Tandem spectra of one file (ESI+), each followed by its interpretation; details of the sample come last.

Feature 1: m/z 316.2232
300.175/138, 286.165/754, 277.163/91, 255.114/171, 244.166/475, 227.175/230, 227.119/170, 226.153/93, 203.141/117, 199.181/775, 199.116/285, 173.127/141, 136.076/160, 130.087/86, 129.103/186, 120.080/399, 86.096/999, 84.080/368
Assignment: Likely formula C15H29N3O4 ([M+H]+, ion C15H30N3O4+). Confidence 0.97. Elutes at 1.7 min.
Peak formulas, by exact mass: 244.166 = C11H22N3O3+; 227.175 = C12H23N2O2+; 226.153 = C11H20N3O2+; 199.181 = C11H23N2O+; 173.127 = C8H17N2O2+; 136.076 = C8H10NO+; 130.087 = C6H12NO2+; 129.103 = C6H13N2O+; 120.080 = C8H10N+; 86.096 = C5H12N+; 84.080 = C5H10N+

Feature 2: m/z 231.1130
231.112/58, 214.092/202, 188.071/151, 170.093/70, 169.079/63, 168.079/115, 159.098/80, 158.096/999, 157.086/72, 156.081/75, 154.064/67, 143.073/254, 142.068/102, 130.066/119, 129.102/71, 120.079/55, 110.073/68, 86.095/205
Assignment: Likely formula C13H14N2O2 ([M+H]+, ion C13H15N2O2+). Confidence 0.80. Elutes at 1.8 min.
Peak formulas, by exact mass: 231.112 = C13H15N2O2+ (precursor); 188.071 = C11H10NO2+; 168.079 = C12H10N+; 158.096 = C11H12N+; 156.081 = C11H10N+; 154.064 = C11H8N+; 130.066 = C9H8N+; 120.079 = C8H10N+
Ranked candidates for C13H14N2O2 [M+H]+: 0.20 Tetrahydroharman-3-carboxylic acid, CC1NC(C(=O)O)Cc2c1[nH]c1ccccc21; 0.80 something else

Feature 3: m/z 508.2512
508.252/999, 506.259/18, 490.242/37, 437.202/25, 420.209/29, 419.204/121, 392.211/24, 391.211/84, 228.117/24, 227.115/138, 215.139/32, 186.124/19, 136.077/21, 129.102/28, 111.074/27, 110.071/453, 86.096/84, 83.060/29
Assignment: Likely formula C22H33N7O7 ([M+H]+, ion C22H34N7O7+). Likely class: Polypeptides. Confidence 0.91. Elutes at 1.9 min.
Peak formulas, by exact mass: 508.252 = C22H34N7O7+ (precursor); 490.242 = C22H32N7O6+; 437.202 = C20H29N4O7+; 419.204 = C19H27N6O5+; 392.211 = C15H30N5O7+; 215.139 = C10H19N2O3+; 186.124 = C8H16N3O2+; 136.077 = C8H10NO+; 129.102 = C6H13N2O+; 110.071 = C5H8N3+; 86.096 = C5H12N+; 83.060 = C4H7N2+
Ranked candidates for C22H33N7O7 [M+H]+: 0.21 CCC(C)C(NC(=O)CNC(=O)C1CCC(=O)N1)C(=O)NC(Cc1cnc[nH]1)C(=O)NC(C)C(=O)O (in silico); 0.79 something else

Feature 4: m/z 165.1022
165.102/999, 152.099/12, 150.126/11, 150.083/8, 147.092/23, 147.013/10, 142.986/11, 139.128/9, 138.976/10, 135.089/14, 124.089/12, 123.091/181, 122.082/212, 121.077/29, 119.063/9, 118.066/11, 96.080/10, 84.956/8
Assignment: Likely formula C9H12N2O ([M+H]+, ion C9H13N2O+). Likely class: Diazines. Confidence 0.97. Elutes at 2.0 min.
Peak formulas, by exact mass: 165.102 = C9H13N2O+ (precursor); 147.092 = C9H11N2+; 123.091 = C7H11N2+; 121.077 = C7H9N2+; 118.066 = C8H8N+; 96.080 = C6H10N+

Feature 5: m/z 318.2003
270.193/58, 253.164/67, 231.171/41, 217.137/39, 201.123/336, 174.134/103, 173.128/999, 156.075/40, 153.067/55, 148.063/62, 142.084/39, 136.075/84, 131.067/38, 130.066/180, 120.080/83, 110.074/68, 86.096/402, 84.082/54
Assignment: Likely formula C14H27N3O5 ([M+H]+, ion C14H28N3O5+). Likely class: Carboxylic acids and derivatives. Confidence 0.96. Elutes at 2.1 min.
Peak formulas, by exact mass: 231.171 = C11H23N2O3+; 201.123 = C9H17N2O3+; 173.128 = C8H17N2O2+; 156.075 = C6H10N3O2+; 153.067 = C7H9N2O2+; 136.075 = C8H10NO+; 130.066 = C9H8N+; 120.080 = C8H10N+; 86.096 = C5H12N+; 84.082 = C5H10N+
Ranked candidates for C14H27N3O5 [M+H]+: 0.19 Ser-Leu-Val, CC(C)CC(NC(=O)C(N)CO)C(=O)NC(C(=O)O)C(C)C; 0.11 Ser-Ile-Val, CCC(C)C(NC(=O)C(N)CO)C(=O)NC(C(=O)O)C(C)C; 0.70 something else

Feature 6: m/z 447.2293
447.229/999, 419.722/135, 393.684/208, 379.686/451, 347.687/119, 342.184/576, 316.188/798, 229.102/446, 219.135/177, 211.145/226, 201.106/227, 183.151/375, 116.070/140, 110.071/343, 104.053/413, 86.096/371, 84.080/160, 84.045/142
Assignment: Likely formula C19H34N4O6S ([M+H]+, ion C19H35N4O6S+). Confidence 0.98. Elutes at 2.1 min.
Peak formulas, by exact mass: 447.229 = C19H35N4O6S+ (precursor); 342.184 = C16H28N3O3S+; 316.188 = C14H26N3O5+; 211.145 = C11H19N2O2+; 201.106 = C9H17N2OS+; 183.151 = C10H19N2O+; 116.070 = C5H10NO2+; 110.071 = C5H8N3+; 104.053 = C4H10NS+; 86.096 = C5H12N+; 84.080 = C5H10N+; 84.045 = C4H6NO+
Ranked candidates for C19H34N4O6S [M+H]+: 0.08 CSCCC(N)C(=O)N1CCCC1C(=O)NC(CC(C)C)C(=O)NC(CO)C(=O)O (in silico); 0.07 CCC(C)C(NC(=O)C1CCCN1C(=O)C(N)CCSC)C(=O)NC(CO)C(=O)O (in silico); 0.85 something else

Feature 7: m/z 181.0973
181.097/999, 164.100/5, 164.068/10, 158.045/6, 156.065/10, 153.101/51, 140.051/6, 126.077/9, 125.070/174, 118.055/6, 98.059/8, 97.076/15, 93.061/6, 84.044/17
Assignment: The ion is C9H13N2O2+. Confidence 1.00. Elutes at 2.2 min.
Peak formulas, by exact mass: 181.097 = C9H13N2O2+ (precursor); 153.101 = C8H13N2O+; 125.070 = C6H9N2O+; 98.059 = C5H8NO+; 97.076 = C5H9N2+; 84.044 = C4H6NO+

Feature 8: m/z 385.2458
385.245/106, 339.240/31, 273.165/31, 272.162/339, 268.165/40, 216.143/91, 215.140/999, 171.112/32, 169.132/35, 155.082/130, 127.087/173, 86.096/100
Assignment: Likely formula C18H32N4O5 ([M+H]+, ion C18H33N4O5+). Likely class: Polypeptides. Confidence 0.99. Elutes at 2.4 min.
Peak formulas, by exact mass: 385.245 = C18H33N4O5+ (precursor); 215.140 = C10H19N2O3+; 155.082 = C7H11N2O2+; 127.087 = C6H11N2O+; 86.096 = C5H12N+
Ranked candidates for C18H32N4O5 [M+H]+: 0.11 CCC(C)C(N)C(=O)NCC(=O)N1CCCC1C(=O)NC(C(=O)O)C(C)C (in silico); 0.11 CC(C)CC(N)C(=O)NCC(=O)N1CCCC1C(=O)NC(C(=O)O)C(C)C (in silico); 0.78 something else

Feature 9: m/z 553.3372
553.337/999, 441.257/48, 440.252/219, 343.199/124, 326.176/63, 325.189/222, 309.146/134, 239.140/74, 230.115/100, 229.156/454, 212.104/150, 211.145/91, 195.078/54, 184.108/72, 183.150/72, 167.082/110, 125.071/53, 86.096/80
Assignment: Likely formula C26H44N6O7 ([M+H]+, ion C26H45N6O7+). Confidence 0.98. Elutes at 2.5 min.
Peak formulas, by exact mass: 553.337 = C26H45N6O7+ (precursor); 325.189 = C15H25N4O4+; 309.146 = C15H21N2O5+; 211.145 = C11H19N2O2+; 195.078 = C9H11N2O3+; 184.108 = C8H14N3O2+; 183.150 = C10H19N2O+; 167.082 = C8H11N2O2+; 125.071 = C6H9N2O+; 86.096 = C5H12N+

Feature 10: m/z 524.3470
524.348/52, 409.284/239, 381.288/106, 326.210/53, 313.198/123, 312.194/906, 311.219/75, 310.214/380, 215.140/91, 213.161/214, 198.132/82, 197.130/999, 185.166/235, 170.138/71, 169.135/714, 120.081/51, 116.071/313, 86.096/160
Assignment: Likely formula C26H45N5O6 ([M+H]+, ion C26H46N5O6+). Likely class: Polypeptides. Confidence 0.98. Elutes at 2.6 min.
Peak formulas, by exact mass: 524.348 = C26H46N5O6+ (precursor); 326.210 = C16H28N3O4+; 312.194 = C15H26N3O4+; 310.214 = C16H28N3O3+; 215.140 = C10H19N2O3+; 213.161 = C11H21N2O2+; 197.130 = C10H17N2O2+; 185.166 = C10H21N2O+; 169.135 = C9H17N2O+; 120.081 = C8H10N+; 116.071 = C5H10NO2+; 86.096 = C5H12N+
Ranked candidates for C26H45N5O6 [M+H]+: 0.45 CC(C)CC(NC(=O)C(N)C(C)C)C(=O)N1CCCC1C(=O)NC(C(=O)N1CCCC1C(=O)O)C(C)C; 0.05 CCC(C)C(NC(=O)C(N)C(C)C)C(=O)N1CCCC1C(=O)NC(C(=O)N1CCCC1C(=O)O)C(C)C (in silico); 0.50 something else

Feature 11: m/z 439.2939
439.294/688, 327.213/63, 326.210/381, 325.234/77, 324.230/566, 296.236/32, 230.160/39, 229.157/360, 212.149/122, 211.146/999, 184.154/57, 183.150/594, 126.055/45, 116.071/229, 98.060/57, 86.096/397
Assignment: Likely formula C22H38N4O5 ([M+H]+, ion C22H39N4O5+). Likely class: Polypeptides. Confidence 0.99. Elutes at 2.6 min.
Peak formulas, by exact mass: 439.294 = C22H39N4O5+ (precursor); 211.146 = C11H19N2O2+; 183.150 = C10H19N2O+; 126.055 = C6H8NO2+; 116.071 = C5H10NO2+; 98.060 = C5H8NO+; 86.096 = C5H12N+
Ranked candidates for C22H38N4O5 [M+H]+: 0.07 CC(C)CC(N)C(=O)N1CCCC1C(=O)NC(CC(C)C)C(=O)N1CCCC1C(=O)O (in silico); 0.04 CCC(C)C(N)C(=O)N1CCCC1C(=O)NC(CC(C)C)C(=O)N1CCCC1C(=O)O (in silico); 0.03 CCC(C)C(NC(=O)C1CCCN1C(=O)C(N)CC(C)C)C(=O)N1CCCC1C(=O)O (in silico); 0.86 something else

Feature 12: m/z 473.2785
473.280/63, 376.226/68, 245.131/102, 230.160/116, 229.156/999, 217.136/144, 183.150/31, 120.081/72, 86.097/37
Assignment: Likely formula C25H36N4O5 ([M+H]+, ion C25H37N4O5+). Likely class: Polypeptides. Confidence 1.00. Elutes at 2.7 min.
Peak formulas, by exact mass: 473.280 = C25H37N4O5+ (precursor); 245.131 = C19H17+; 120.081 = C8H10N+
Ranked candidates for C25H36N4O5 [M+H]+: 0.19 CCC(C)C(NC(=O)C1CCCN1C(=O)C(Cc1ccccc1)NC(=O)C1CCCN1)C(=O)O (in silico); 0.03 CC(C)CC(NC(=O)C1CCCN1C(=O)C(Cc1ccccc1)NC(=O)C1CCCN1)C(=O)O (in silico); 0.78 something else

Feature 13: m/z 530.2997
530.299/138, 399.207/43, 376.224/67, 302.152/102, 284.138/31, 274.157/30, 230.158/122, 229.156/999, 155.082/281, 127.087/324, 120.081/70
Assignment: Likely formula C27H39N5O6 ([M+H]+, ion C27H40N5O6+). Likely class: Polypeptides. Confidence 0.99. Elutes at 2.7 min.
Peak formulas, by exact mass: 530.299 = C27H40N5O6+ (precursor); 399.207 = C26H27N2O2+; 302.152 = C16H20N3O3+; 155.082 = C7H11N2O2+; 127.087 = C6H11N2O+; 120.081 = C8H10N+
Ranked candidates for C27H39N5O6 [M+H]+: 0.49 CCC(C)C(NC(=O)C1CCCN1C(=O)C(Cc1ccccc1)NC(=O)C1CCCN1C(=O)CN)C(=O)O; 0.21 CC(C)CC(NC(=O)C1CCCN1C(=O)C(Cc1ccccc1)NC(=O)C1CCCN1C(=O)CN)C(=O)O; 0.30 something else

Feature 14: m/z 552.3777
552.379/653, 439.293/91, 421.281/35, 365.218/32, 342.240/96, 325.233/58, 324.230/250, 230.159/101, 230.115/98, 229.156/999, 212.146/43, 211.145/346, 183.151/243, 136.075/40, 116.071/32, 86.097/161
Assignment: Likely formula C28H49N5O6 ([M+H]+, ion C28H50N5O6+). Likely class: Carboxylic acids and derivatives. Confidence 0.97. Elutes at 2.8 min.
Peak formulas, by exact mass: 552.379 = C28H50N5O6+ (precursor); 324.230 = C17H30N3O3+; 229.156 = C11H21N2O3+; 211.145 = C11H19N2O2+; 183.151 = C10H19N2O+; 86.097 = C5H12N+
Ranked candidates for C28H49N5O6 [M+H]+: 0.33 CC(C)CC(N)C(=O)N1CCCC1C(=O)NC(CC(C)C)C(=O)N1CCCC1C(=O)NC(CC(C)C)C(=O)O; 0.10 CCC(C)C(N)C(=O)N1CCCC1C(=O)NC(C(=O)N1CCCC1C(=O)NC(C(=O)O)C(C)CC)C(C)CC (in silico); 0.57 something else

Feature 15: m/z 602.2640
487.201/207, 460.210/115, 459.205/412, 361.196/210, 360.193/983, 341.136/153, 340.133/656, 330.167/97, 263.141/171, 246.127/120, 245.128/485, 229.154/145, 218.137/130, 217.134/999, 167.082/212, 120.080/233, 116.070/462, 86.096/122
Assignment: Likely formula C29H39N5O7S ([M+H]+, ion C29H40N5O7S+). Confidence 0.94. Elutes at 2.8 min.
Peak formulas, by exact mass: 245.128 = C14H17N2O2+; 229.154 = C11H21N2O3+; 217.134 = C13H17N2O+; 167.082 = C8H11N2O2+; 120.080 = C8H10N+; 116.070 = C5H10NO2+; 86.096 = C5H12N+
Ranked candidates for C29H39N5O7S [M+H]+: 0.22 CSCCC(NC(=O)C1CCC(=O)N1)C(=O)N1CCCC1C(=O)NC(Cc1ccccc1)C(=O)N1CCCC1C(=O)O (in silico); 0.78 something else

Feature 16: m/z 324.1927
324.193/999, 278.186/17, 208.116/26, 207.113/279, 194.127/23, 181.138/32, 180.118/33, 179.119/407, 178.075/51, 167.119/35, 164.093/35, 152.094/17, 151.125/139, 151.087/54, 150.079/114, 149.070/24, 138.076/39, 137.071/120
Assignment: Likely formula C16H25N3O4 ([M+H]+, ion C16H26N3O4+). Likely class: Carboxylic acids and derivatives. Confidence 0.98. Elutes at 3.0 min.
Peak formulas, by exact mass: 324.193 = C16H26N3O4+ (precursor); 278.186 = C15H24N3O2+; 207.113 = C11H15N2O2+; 194.127 = C10H16N3O+; 179.119 = C10H15N2O+; 167.119 = C9H15N2O+; 151.087 = C8H11N2O+; 149.070 = C8H9N2O+; 137.071 = C7H9N2O+

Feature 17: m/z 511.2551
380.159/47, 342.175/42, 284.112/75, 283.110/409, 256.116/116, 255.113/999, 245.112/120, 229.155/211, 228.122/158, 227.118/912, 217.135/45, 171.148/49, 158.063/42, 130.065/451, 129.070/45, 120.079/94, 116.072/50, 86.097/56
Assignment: Likely formula C27H34N4O6 ([M+H]+, ion C27H35N4O6+). Confidence 0.93. Elutes at 3.1 min.
Peak formulas, by exact mass: 380.159 = C21H22N3O4+; 283.110 = C16H15N2O3+; 255.113 = C15H15N2O2+; 245.112 = C10H17N2O5+; 229.155 = C11H21N2O3+; 227.118 = C14H15N2O+; 217.135 = C13H17N2O+; 171.148 = C9H19N2O+; 130.065 = C9H8N+; 129.070 = C10H9+; 120.079 = C8H10N+; 116.072 = C5H10NO2+; 86.097 = C5H12N+

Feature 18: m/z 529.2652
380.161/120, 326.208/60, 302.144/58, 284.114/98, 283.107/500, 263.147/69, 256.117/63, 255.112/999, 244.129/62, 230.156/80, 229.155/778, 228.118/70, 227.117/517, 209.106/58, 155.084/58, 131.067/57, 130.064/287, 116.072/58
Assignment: The ion is C27H37N4O7+. Another ion of the same compound would help confirm this. Confidence 0.94. Elutes at 3.1 min.
Peak formulas, by exact mass: 283.107 = C16H15N2O3+; 263.147 = C12H23O6+; 255.112 = C15H15N2O2+; 244.129 = C10H18N3O4+; 229.155 = C11H21N2O3+; 227.117 = C14H15N2O+; 209.106 = C14H13N2+; 155.084 = C12H11+; 130.064 = C9H8N+; 116.072 = C5H10NO2+

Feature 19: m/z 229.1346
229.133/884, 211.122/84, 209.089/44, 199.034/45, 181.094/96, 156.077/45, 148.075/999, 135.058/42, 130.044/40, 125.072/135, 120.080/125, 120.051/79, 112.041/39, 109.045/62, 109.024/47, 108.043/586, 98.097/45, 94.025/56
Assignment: Likely formula C14H16N2O ([M+H]+, ion C14H17N2O+). Confidence 0.95. Elutes at 3.1 min.
Peak formulas, by exact mass: 229.133 = C14H17N2O+ (precursor); 211.122 = C14H15N2+; 148.075 = C9H10NO+; 125.072 = C6H9N2O+; 120.080 = C8H10N+; 108.043 = C6H6NO+; 98.097 = C6H12N+

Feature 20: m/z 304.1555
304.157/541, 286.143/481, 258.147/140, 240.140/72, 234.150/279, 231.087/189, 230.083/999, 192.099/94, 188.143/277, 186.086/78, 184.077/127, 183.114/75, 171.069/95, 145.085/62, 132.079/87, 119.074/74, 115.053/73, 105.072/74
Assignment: Likely formula C17H21NO4 ([M+H]+, ion C17H22NO4+). Confidence 0.84. Elutes at 3.1 min.
Peak formulas, by exact mass: 304.157 = C17H22NO4+ (precursor); 286.143 = C17H20NO3+; 258.147 = C16H20NO2+; 240.140 = C16H18NO+; 234.150 = C14H20NO2+; 230.083 = C13H12NO3+; 188.143 = C13H18N+; 184.077 = C12H10NO+; 145.085 = C7H13O3+; 132.079 = C9H10N+; 115.053 = C9H7+

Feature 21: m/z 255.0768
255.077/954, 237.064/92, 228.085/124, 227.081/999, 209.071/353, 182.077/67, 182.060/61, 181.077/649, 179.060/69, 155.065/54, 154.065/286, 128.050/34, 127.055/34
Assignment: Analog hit: 11-Hydroxycanthin-6-one | O=c1cccc2c1c1cc[nH]c3ccc(=O)n2c31 | [M+H]+ | delta +18.0106 | +H2O. Ion formula C14H11N2O3+. Likely change: water added: a hydrated form, or a less dehydrated ion of the same compound. The link is tentative. Elutes at 3.2 min.
Peak formulas, by exact mass: 255.077 = C14H11N2O3+ (precursor); 237.064 = C14H9N2O2+; 227.081 = C13H11N2O2+; 209.071 = C13H9N2O+; 182.060 = C12H8NO+; 181.077 = C12H9N2+; 179.060 = C12H7N2+; 154.065 = C11H8N+; 128.050 = C9H6N+; 127.055 = C10H7+

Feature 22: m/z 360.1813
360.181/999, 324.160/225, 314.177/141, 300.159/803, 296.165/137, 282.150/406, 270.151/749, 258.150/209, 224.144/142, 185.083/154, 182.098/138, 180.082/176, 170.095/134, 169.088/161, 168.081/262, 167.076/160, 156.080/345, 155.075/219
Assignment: Likely formula C20H25NO5 ([M+H]+, ion C20H26NO5+). Confidence 0.95. Elutes at 3.2 min.
Peak formulas, by exact mass: 324.160 = C20H22NO3+; 314.177 = C19H24NO3+; 300.159 = C18H22NO3+; 296.165 = C19H22NO2+; 282.150 = C18H20NO2+; 270.151 = C17H20NO2+; 258.150 = C16H20NO2+; 224.144 = C16H18N+; 182.098 = C13H12N+; 180.082 = C13H10N+; 170.095 = C12H12N+; 168.081 = C12H10N+; 156.080 = C11H10N+

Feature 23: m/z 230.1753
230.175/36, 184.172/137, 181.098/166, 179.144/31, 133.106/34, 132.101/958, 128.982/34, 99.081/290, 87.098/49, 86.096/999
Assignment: The ion is C12H24NO3+. Likely class: Carboxylic acids and derivatives. Confidence 1.00. Elutes at 3.2 min.
Peak formulas, by exact mass: 230.175 = C12H24NO3+ (precursor); 132.101 = C6H14NO2+; 99.081 = C6H11O+; 86.096 = C5H12N+

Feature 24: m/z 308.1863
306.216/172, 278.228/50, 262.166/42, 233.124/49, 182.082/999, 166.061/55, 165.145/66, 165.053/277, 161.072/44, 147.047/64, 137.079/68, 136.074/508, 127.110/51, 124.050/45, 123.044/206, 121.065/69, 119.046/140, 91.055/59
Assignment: [M+H]+ of C17H25NO4. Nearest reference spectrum Tyr-C8:0, C(c1ccc(O)cc1)C(NC(=O)CCCCCCC)C(=O)O; the fit is partial, so an isomer is as likely. Class: Carboxylic acids and derivatives. Elutes at 3.3 min.
Peak formulas, by exact mass: 182.082 = C9H12NO3+; 136.074 = C8H10NO+; 127.110 = C8H15O+; 123.044 = C7H7O2+; 91.055 = C7H7+

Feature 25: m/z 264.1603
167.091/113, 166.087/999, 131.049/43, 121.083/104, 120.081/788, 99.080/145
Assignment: Neutral formula C15H21NO3 ([M+H]+); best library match Phe-C6:0, SMILES N(C(=O)CCCCC)C(Cc1ccccc1)C(=O)O. Elutes at 3.3 min.
Peak formulas, by exact mass: 166.087 = C9H12NO2+ (*NC(Cc1ccccc1)C(=O)O); 131.049 = C9H7O+; 120.081 = C8H10N+ phenylalanine immonium; 99.080 = C6H11O+ (*C(=O)CCCCC)

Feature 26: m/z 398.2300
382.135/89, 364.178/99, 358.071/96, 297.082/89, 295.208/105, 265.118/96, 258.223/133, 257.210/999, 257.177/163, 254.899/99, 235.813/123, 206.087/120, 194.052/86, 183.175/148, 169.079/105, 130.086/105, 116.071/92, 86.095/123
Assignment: Level 3: LPE 12:0 | C17H36NO7P | [M+H]+. Elutes at 3.5 min.
Peak formulas, by exact mass: 265.118 = C11H22O5P+; 257.210 = C15H29O3+; 257.177 = C14H25O4+; 183.175 = C12H23O+; 130.086 = C6H12NO2+; 116.071 = C5H10NO2+

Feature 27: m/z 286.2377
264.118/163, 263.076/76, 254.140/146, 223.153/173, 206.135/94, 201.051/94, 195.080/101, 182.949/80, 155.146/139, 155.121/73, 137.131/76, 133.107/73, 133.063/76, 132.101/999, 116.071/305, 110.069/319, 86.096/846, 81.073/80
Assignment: Likely formula C16H31NO3 ([M+H]+, ion C16H32NO3+). Likely class: Carboxylic acids and derivatives. Confidence 0.98. Elutes at 4.6 min.
Peak formulas, by exact mass: 137.131 = C10H17+; 133.063 = C9H9O+; 132.101 = C6H14NO2+; 116.071 = C5H10NO2+; 86.096 = C5H12N+
Ranked candidates for C16H31NO3 [M+H]+: 0.30 Leu-C10:0, CCCCCCCCCC(=O)NC(CC(C)C)C(=O)O; 0.13 2-(decanoylamino)hexanoic acid, CCCCCCCCCC(=O)NC(CCCC)C(=O)O; 0.06 2-(decanoylamino)-3-methylpentanoic acid, CCCCCCCCCC(=O)NC(C(=O)O)C(C)CC (in silico); 0.51 something else

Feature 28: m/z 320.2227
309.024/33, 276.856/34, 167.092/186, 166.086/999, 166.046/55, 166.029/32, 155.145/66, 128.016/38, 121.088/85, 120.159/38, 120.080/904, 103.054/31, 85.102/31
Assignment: [M+H]+ of C19H29NO3. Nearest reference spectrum Phe-C10:0, CCCCCCCCCC(=O)NC(Cc1ccccc1)C(=O)O; the fit is partial, so an isomer is as likely. Elutes at 4.6 min.
Peak formulas, by exact mass: 166.086 = C9H12NO2+; 120.080 = C8H10N+; 103.054 = C8H7+; 85.102 = C6H13+

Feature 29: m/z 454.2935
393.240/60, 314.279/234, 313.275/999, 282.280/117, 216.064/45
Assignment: lysophosphatidylethanolamine; LPE 16:0; C21H44NO7P; [M+H]+. Elutes at 4.8 min.
Peak formulas, by exact mass: 393.240 = C19H38O6P+; 313.275 = C19H37O3+; 282.280 = C18H36NO+

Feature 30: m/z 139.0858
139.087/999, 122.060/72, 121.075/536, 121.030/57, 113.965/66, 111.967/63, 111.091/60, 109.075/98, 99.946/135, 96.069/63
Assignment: Likely formula C7H10N2O ([M+H]+, ion C7H11N2O+). Confidence 0.83. Elutes at 11.1 min.
Peak formulas, by exact mass: 139.087 = C7H11N2O+ (precursor); 122.060 = C7H8NO+; 121.075 = C7H9N2+; 111.091 = C6H11N2+; 109.075 = C6H9N2+

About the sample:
Study organism: Escherichia coli
Mass spectrometer: maXis 4G
Material: culture supernatant
Extract: solid-phase extraction, methanol eluate
Medium: tryptic soy broth
Project: AMG Bloom Attack
